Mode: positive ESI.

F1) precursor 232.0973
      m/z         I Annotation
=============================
   84.045        73 C4H6NO+
   86.097        11
  130.065        18  C9H8N+
  158.097       100 C11H12N+
  159.100        27
  168.081        22 C12H10N+
  168.139        29
  170.118        12
  186.092        59 C12H12NO+
  186.149        31
  188.071        32 C11H10NO2+
  204.102        25 C12H14NO2+
  214.087        33 C13H12NO2+
  232.097        82 C13H14NO3+ (precursor)
Composition C13H14NO3+; not identified further. Observed at 2.3 min.
